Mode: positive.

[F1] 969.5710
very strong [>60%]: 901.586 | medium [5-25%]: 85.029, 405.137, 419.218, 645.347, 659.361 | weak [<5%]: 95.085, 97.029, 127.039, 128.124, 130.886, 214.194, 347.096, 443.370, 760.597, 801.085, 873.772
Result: Not annotated. Retention 6.7 min.

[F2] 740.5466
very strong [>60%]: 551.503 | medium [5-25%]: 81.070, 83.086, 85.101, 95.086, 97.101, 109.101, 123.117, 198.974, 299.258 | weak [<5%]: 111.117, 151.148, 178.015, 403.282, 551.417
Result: PG 32:0, C38H75O10P, [M+NH4]+; phosphatidylglycerol (or its isomer BMP) by its class-specific fragments. Retention 6.5 min.

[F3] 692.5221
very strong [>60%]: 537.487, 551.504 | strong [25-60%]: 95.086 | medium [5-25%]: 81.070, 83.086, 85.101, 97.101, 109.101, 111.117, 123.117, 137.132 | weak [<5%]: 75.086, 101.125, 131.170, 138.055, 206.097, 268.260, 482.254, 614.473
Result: Fragments are those of a phosphatidylethanolamine. Mass fits PE 32:0, C37H74NO8P, as [M+H]+. Sum composition; the individual chains are not resolved. Retention 6.5 min.

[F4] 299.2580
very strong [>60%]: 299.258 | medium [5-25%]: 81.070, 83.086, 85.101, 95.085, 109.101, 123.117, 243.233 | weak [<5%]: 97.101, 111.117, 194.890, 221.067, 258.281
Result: The ion is C18H35O3+. Confidence 1.00. Retention 6.6 min.

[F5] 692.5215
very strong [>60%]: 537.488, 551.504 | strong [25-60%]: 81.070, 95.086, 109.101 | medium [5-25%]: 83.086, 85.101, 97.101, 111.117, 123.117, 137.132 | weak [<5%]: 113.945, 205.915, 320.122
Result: Lipid: PE 32:0 (C37H74NO8P, [M+H]+). Retention 6.4 min.

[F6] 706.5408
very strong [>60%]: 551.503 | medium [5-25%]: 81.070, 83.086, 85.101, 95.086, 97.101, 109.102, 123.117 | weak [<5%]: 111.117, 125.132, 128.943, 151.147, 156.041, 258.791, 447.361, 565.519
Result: The ion is C38H77NO8P+. Class: Glycerophospholipids. Confidence 1.00. Retention 6.8 min.

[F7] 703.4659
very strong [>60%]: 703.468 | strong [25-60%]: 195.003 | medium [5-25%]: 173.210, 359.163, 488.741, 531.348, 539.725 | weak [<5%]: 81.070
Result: Unknown. Retention 6.8 min.

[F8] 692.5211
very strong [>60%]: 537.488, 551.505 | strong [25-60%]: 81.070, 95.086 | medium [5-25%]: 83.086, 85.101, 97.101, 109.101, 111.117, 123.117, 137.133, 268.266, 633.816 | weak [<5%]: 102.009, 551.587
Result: Fragments are those of a phosphatidylethanolamine. Mass fits PE 32:0, C37H74NO8P, as [M+H]+. Retention 6.7 min.

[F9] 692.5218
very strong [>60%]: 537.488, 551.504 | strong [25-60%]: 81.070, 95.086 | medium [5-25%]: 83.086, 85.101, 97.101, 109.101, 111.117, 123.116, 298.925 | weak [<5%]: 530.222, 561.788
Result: Assigned ions: 551.504 C35H67O4+, 537.488 C34H65O4+, 95.086 C7H11+. PE 32:0, C37H74NO8P, [M+H]+; phosphatidylethanolamine by its class-specific fragments. Retention 6.8 min.

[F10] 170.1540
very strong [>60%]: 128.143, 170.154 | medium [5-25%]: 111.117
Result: Assigned ions: 128.143 C8H18N+, 111.117 C8H15+. Likely formula C10H19NO ([M+H]+, ion C10H20NO+). Confidence 0.92. Retention 6.8 min.

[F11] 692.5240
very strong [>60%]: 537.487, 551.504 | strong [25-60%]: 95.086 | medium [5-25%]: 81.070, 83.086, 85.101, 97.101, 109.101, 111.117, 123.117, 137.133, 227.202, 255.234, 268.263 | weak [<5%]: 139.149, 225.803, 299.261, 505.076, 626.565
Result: phosphatidylethanolamine; PE 32:0; C37H74NO8P; [M+H]+. Retention 6.8 min.

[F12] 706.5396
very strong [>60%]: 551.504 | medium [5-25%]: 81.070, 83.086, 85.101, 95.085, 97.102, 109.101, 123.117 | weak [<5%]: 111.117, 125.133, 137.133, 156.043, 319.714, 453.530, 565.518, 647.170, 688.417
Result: The ion is C38H77NO8P+. Class: Glycerophospholipids. Confidence 1.00. Retention 6.5 min.

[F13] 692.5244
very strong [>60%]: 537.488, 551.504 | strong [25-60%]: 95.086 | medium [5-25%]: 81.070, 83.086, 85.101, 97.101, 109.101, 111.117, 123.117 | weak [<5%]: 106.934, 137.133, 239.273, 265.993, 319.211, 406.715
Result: Fragments are those of a phosphatidylethanolamine. Mass fits PE 32:0, C37H74NO8P, as [M+H]+. Retention 6.6 min.

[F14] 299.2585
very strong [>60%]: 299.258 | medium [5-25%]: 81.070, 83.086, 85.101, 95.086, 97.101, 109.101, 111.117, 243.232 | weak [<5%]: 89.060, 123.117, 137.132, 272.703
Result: Fragment formulas: 95.086 C7H11+, 81.070 C6H9+. The ion is C18H35O3+. Confidence 1.00. Retention 6.4 min.

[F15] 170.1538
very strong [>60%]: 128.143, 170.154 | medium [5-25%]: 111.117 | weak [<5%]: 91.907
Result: Peaks explained: 128.143 C8H18N+, 111.117 C8H15+. Likely formula C10H19NO ([M+H]+, ion C10H20NO+). Confidence 0.92. Retention 6.6 min.

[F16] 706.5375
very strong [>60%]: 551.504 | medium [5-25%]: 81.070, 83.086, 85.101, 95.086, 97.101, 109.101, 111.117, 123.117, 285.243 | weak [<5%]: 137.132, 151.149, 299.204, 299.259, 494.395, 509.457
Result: The ion is C38H77NO8P+. Class: Glycerophospholipids. Confidence 1.00. Retention 6.7 min.

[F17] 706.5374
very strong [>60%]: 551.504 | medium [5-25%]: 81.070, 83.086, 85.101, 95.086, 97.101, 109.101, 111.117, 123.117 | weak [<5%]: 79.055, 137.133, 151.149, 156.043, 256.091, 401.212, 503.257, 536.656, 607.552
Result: Peaks explained: 551.504 C35H67O4+, 109.101 C8H13+, 97.101 C7H13+, 95.086 C7H11+, 83.086 C6H11+, 81.070 C6H9+. The ion is C38H77NO8P+. Class: Glycerophospholipids. Confidence 1.00. Retention 6.6 min.

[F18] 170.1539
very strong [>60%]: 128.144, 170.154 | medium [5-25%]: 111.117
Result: Likely formula C10H19NO ([M+H]+, ion C10H20NO+). Confidence 0.92. Retention 6.4 min.

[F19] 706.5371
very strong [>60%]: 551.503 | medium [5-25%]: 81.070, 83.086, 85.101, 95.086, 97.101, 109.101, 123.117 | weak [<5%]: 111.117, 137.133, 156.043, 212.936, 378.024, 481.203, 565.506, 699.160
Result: The ion is C38H77NO8P+. Class: Glycerophospholipids. Confidence 1.00. Retention 6.5 min.

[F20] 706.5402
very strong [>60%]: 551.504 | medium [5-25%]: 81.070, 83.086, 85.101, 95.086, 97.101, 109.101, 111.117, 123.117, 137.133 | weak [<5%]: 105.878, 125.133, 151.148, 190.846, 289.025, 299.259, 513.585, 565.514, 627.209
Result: The ion is C38H77NO8P+. Class: Glycerophospholipids. Confidence 1.00. Retention 6.7 min.

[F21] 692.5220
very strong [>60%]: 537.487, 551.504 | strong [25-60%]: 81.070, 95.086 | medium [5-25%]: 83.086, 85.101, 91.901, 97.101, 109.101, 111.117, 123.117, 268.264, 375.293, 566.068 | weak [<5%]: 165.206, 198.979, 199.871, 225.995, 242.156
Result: Peaks explained: 551.504 C35H67O4+, 537.487 C34H65O4+. PE 32:0, C37H74NO8P, [M+H]+; phosphatidylethanolamine by its class-specific fragments. Retention 6.9 min.

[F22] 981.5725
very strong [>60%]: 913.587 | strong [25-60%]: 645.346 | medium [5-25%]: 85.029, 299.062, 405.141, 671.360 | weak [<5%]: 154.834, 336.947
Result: No annotation. Retention 6.5 min.

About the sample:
Source: Bacillus subtilis
MS platform: Q Exactive
Study: Bacillus-Fungus interaction IV
Repository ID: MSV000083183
